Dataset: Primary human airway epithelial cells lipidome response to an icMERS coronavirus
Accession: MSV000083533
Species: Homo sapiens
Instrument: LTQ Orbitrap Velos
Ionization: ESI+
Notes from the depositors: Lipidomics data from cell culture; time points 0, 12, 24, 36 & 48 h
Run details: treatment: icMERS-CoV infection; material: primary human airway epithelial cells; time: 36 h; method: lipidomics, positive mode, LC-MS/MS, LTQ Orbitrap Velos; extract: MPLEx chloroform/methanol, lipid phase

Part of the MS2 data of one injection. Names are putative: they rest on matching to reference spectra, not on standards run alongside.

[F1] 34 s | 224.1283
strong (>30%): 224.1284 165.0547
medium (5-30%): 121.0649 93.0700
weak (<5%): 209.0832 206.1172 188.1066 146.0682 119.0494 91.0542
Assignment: Fragment formulas: 206.1172 C12H16NO2+, 165.0547 C9H9O3+, 121.0649 C8H9O+, 93.0700 C7H9+. The ion is C12H18NO3+.

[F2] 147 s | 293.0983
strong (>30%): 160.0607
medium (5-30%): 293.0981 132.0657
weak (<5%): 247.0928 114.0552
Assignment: Best structure, with high confidence: EDTA, O=C(O)CN(CCN(CC(=O)O)CC(=O)O)CC(=O)O (C10H16N2O8, [M+H]+). Class: Carboxylic acids and derivatives.
Chance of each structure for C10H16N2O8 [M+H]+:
EDTA, O=C(O)CN(CCN(CC(=O)O)CC(=O)O)CC(=O)O 0.94
something else 0.06

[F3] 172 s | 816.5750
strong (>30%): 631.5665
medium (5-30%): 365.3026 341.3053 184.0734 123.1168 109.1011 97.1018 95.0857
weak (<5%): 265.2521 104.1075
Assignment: Main product ions: 631.5665 C41H75O4+, 341.3053 C21H41O3+, 123.1168 C9H15+, 109.1011 C8H13+, 97.1018 C7H13+, 95.0857 C7H11+. phosphatidylserine; PS 38:2; C44H82NO10P; [M+H]+.

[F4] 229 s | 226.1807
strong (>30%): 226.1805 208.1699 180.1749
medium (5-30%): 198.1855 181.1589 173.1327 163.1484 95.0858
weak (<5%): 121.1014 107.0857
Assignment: The ion is C13H24NO2+.

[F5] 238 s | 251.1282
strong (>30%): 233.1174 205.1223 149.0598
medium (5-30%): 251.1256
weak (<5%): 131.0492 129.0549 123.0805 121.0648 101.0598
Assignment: Assigned ions: 233.1174 C14H17O3+, 205.1223 C13H17O2+, 149.0598 C9H9O2+. Likely formula C14H18O4 ([M+H]+, ion C14H19O4+). Class: Organooxygen compounds.
Chance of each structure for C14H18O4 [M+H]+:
5-(4-ethoxyphenyl)-3-methyl-5-oxopentanoic acid, CCOc1ccc(C(=O)CC(C)CC(=O)O)cc1 0.22
6-(4-ethoxyphenyl)-6-oxohexanoic acid, CCOc1ccc(C(=O)CCCCC(=O)O)cc1 0.17
something else 0.61

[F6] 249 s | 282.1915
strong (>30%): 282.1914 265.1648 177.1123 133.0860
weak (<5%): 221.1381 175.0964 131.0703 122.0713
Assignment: Fragments: 265.1648 C12H25O6+, 177.1123 C8H17O4+, 133.0860 C6H13O3+. The ion is C12H28NO6+. Class: Organooxygen compounds.

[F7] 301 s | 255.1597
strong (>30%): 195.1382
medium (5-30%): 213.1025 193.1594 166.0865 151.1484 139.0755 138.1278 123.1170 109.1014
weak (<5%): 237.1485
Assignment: Tentative composition C14H23O4+.

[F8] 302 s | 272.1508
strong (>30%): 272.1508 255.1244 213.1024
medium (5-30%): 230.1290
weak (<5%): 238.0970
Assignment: Peaks explained: 255.1244 C14H15N4O+, 230.1290 C13H16N3O+, 213.1024 C13H13N2O+. Likely formula C14H17N5O ([M+H]+, ion C14H18N5O+).

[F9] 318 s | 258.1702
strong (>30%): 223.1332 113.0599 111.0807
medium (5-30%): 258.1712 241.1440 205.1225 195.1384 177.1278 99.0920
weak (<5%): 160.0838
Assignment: Fragment formulas: 241.1440 C13H21O4+, 223.1332 C13H19O3+, 195.1384 C12H19O2+, 177.1278 C12H17O+, 113.0599 C6H9O2+, 111.0807 C7H11O+. Likely formula C13H20O4 ([M+NH4]+, ion C13H24NO4+). Class: Lactones.

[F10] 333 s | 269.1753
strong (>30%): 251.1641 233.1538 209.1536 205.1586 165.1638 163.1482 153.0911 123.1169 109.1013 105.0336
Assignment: Fragments: 209.1536 C13H21O2+, 165.1638 C12H21+. The ion is C15H25O4+.

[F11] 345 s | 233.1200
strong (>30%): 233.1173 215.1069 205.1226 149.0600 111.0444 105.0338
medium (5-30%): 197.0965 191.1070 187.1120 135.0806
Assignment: Peaks explained: 215.1069 C14H15O2+, 205.1226 C13H17O2+, 111.0444 C6H7O2+, 105.0338 C7H5O+. The ion is C14H17O3+.

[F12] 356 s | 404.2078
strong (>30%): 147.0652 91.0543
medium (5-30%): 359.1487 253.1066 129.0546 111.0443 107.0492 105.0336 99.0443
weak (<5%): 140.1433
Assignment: Main product ions: 147.0652 C6H11O4+, 129.0546 C6H9O3+, 91.0543 C7H7+. The ion is C22H30NO6+.

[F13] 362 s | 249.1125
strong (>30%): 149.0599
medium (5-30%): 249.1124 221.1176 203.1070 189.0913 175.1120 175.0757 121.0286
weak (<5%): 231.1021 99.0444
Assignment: Fragments: 221.1176 C13H17O3+, 203.1070 C13H15O2+, 189.0913 C12H13O2+, 149.0599 C9H9O2+. The ion is C14H17O4+.

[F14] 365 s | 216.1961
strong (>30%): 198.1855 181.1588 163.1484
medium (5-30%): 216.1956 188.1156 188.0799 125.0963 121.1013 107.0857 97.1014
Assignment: Fragment formulas: 198.1855 C12H24NO+, 181.1588 C12H21O+, 163.1484 C12H19+, 121.1013 C9H13+, 107.0857 C8H11+, 97.1014 C7H13+. Likely formula C12H25NO2 ([M+H]+, ion C12H26NO2+).
Chance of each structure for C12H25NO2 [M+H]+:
12-hydroxydodecanamide, NC(=O)CCCCCCCCCCCO 0.16
12-Aminododecanoic acid, NCCCCCCCCCCCC(=O)O 0.04
something else 0.80

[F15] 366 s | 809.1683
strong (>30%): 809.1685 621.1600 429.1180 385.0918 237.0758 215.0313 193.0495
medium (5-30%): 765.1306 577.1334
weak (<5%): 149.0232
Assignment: Fragment formulas: 237.0758 C12H13O5+, 215.0313 C10H8NaO4+, 193.0495 C10H9O4+, 149.0232 C8H5O3+. Likely formula C40H34O17 ([M+Na]+, ion C40H34NaO17+). Class: Carboxylic acids and derivatives.
Chance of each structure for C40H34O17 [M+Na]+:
O=C(O)c1ccc(C(=O)OCCOC(=O)c2ccc(C(=O)OCCOC(=O)c3ccc(C(=O)OCCOC(=O)c4ccc(C(=O)OCCO)cc4)cc3)cc2)cc1 0.41
O=C(O)c1ccccc1C(=O)OCCOC(=O)c1ccccc1C(=O)OCCOC(=O)c1ccccc1C(=O)OCCOC(=O)c1ccccc1C(=O)OCCO (in silico) 0.05
something else 0.54

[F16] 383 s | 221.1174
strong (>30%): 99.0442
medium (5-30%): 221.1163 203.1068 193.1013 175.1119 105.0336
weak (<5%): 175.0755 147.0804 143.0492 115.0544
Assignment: Fragment formulas: 175.1119 C12H15O+, 99.0442 C5H7O2+. The ion is C13H17O3+.

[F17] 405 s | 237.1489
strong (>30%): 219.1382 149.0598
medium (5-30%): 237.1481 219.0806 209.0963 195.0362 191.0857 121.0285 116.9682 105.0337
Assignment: Assigned ions: 219.1382 C14H19O2+, 149.0598 C9H9O2+, 105.0337 C7H5O+. Likely formula C14H20O3 ([M+H]+, ion C14H21O3+). Class: Organooxygen compounds.

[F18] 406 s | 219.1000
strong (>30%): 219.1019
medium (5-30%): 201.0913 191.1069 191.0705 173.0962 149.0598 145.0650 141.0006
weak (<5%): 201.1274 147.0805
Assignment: Peaks explained: 201.0913 C13H13O2+, 173.0962 C12H13O+, 145.0650 C10H9O+. The ion is C13H15O3+.

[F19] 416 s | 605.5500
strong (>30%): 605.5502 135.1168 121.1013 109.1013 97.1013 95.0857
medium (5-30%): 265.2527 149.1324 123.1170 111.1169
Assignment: Main product ions: 265.2527 C18H33O+, 135.1168 C10H15+, 121.1013 C9H13+, 109.1013 C8H13+, 97.1013 C7H13+, 95.0857 C7H11+. The ion is C39H73O4+. Class: Glycerolipids.

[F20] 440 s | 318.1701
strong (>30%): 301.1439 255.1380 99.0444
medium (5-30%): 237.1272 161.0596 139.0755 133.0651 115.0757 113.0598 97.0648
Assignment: Fragment formulas: 301.1439 C18H21O4+, 255.1380 C17H19O2+. Likely formula C18H20O4 ([M+NH4]+, ion C18H24NO4+).

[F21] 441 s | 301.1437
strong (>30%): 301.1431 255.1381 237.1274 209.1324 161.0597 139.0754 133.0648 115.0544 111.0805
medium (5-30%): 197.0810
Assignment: Fragment formulas: 255.1381 C17H19O2+, 237.1274 C17H17O+, 133.0648 C9H9O+. The ion is C18H21O4+.

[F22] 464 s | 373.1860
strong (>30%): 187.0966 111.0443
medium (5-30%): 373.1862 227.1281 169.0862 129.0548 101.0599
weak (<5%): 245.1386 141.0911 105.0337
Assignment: Fragments: 187.0966 C9H15O4+, 169.0862 C9H13O3+, 111.0443 C6H7O2+. The ion is C18H29O8+.

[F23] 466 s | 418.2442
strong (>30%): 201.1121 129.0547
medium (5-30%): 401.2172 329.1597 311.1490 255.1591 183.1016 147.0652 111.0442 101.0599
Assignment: Fragment formulas: 201.1121 C10H17O4+, 129.0547 C6H9O3+. Tentative: (AA-BD)2 cylic (C20H32O8, [M+NH4]+), O=C1CCCCC(=O)OCCCCOC(=O)CCCCC(=O)OCCCCO1, or a close isomer.

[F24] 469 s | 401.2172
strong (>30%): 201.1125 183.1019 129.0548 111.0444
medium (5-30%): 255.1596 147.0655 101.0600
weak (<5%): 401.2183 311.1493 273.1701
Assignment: Fragment formulas: 201.1125 C10H17O4+, 129.0548 C6H9O3+, 111.0444 C6H7O2+. The ion is C20H33O8+. Class: Carboxylic acids and derivatives.

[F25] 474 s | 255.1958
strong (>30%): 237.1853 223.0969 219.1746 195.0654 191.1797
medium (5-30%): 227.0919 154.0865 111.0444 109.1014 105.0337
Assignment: Fragments: 237.1853 C15H25O2+, 219.1746 C15H23O+, 191.1797 C14H23+, 105.0337 C7H5O+. The ion is C15H27O3+.

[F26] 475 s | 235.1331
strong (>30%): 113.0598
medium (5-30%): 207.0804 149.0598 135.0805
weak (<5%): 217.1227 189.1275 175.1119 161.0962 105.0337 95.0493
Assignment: Assigned ions: 175.1119 C12H15O+, 149.0598 C9H9O2+, 135.0805 C9H11O+, 113.0598 C6H9O2+, 105.0337 C7H5O+, 95.0493 C6H7O+. The ion is C14H19O3+.

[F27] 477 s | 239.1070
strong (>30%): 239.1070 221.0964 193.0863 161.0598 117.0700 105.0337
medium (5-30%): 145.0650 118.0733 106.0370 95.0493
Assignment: Likely formula C16H14O2 ([M+H]+, ion C16H15O2+).

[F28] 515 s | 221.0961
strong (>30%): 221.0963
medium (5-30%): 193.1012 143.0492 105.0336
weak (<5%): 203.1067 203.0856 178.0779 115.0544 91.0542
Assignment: Fragment formulas: 203.0856 C16H11+, 193.1012 C15H13+, 143.0492 C10H7O+, 115.0544 C9H7+, 105.0336 C7H5O+, 91.0542 C7H7+. The ion is C16H13O+.

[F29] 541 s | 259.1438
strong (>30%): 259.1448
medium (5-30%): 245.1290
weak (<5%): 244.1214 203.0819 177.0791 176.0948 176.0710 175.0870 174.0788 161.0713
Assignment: Peaks explained: 245.1290 C14H17N2O2+, 176.0710 C10H10NO2+, 175.0870 C10H11N2O+. The ion is C15H19N2O2+.

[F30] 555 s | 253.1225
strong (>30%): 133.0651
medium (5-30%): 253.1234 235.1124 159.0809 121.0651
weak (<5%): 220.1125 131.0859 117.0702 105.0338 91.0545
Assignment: Peaks explained: 159.0809 C11H11O+, 133.0651 C9H9O+, 121.0651 C8H9O+. Likely formula C17H16O2 ([M+H]+, ion C17H17O2+).

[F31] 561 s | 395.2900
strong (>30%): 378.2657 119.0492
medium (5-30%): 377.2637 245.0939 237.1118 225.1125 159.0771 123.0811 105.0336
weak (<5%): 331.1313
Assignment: Main product ions: 378.2657 C22H36NO4+, 225.1125 C12H17O4+, 119.0492 C8H7O+. Level 4: C22H38N2O4 | [M+H]+.

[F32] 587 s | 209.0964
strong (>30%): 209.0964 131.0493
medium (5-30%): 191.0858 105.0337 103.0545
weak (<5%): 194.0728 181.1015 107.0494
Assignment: Peaks explained: 191.0858 C15H11+, 131.0493 C9H7O+, 105.0337 C7H5O+, 103.0545 C8H7+. Likely formula C15H12O ([M+H]+, ion C15H13O+). Class: Linear 1,3-diarylpropanoids.
Chance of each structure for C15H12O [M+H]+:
Chalcone, O=C(C=Cc1ccccc1)c1ccccc1 0.49
something else 0.51

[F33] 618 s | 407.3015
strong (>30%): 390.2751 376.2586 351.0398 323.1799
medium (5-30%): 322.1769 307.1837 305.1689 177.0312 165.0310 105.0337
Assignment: Fragment formulas: 390.2751 C22H36N3O3+, 376.2586 C21H34N3O3+, 105.0337 C7H5O+. The ion is C22H39N4O3+.

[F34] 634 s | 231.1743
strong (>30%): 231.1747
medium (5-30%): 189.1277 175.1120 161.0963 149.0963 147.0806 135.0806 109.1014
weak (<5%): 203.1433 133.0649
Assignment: Main product ions: 189.1277 C13H17O+, 175.1120 C12H15O+, 161.0963 C11H13O+, 135.0806 C9H11O+. The ion is C16H23O+.

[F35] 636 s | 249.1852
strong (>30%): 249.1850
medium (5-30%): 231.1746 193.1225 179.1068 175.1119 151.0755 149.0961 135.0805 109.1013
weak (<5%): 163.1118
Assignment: Fragment formulas: 175.1119 C12H15O+, 135.0805 C9H11O+. The ion is C16H25O2+.

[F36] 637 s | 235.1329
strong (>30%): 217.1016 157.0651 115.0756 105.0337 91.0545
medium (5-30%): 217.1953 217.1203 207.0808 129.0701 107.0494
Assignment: Assigned ions: 157.0651 C11H9O+, 115.0756 C6H11O2+, 105.0337 C7H5O+, 91.0545 C7H7+. Likely formula C14H18O3 ([M+H]+, ion C14H19O3+).
Chance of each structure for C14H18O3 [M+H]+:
O=C(O)C(O)(c1ccccc1)C1CCCCC1 0.13
something else 0.87

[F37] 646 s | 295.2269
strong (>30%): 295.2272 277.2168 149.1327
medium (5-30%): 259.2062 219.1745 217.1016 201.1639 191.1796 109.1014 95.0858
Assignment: Assigned ions: 277.2168 C18H29O2+, 259.2062 C18H27O+, 219.1745 C15H23O+, 201.1639 C15H21+, 149.1327 C11H17+, 109.1014 C8H13+. The ion is C18H31O3+.

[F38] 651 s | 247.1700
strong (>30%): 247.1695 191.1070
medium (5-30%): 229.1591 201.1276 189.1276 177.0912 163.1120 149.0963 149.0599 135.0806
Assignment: Assigned ions: 229.1591 C16H21O+, 191.1070 C12H15O2+, 149.0963 C10H13O+, 135.0806 C9H11O+. Likely formula C16H22O2 ([M+H]+, ion C16H23O2+).
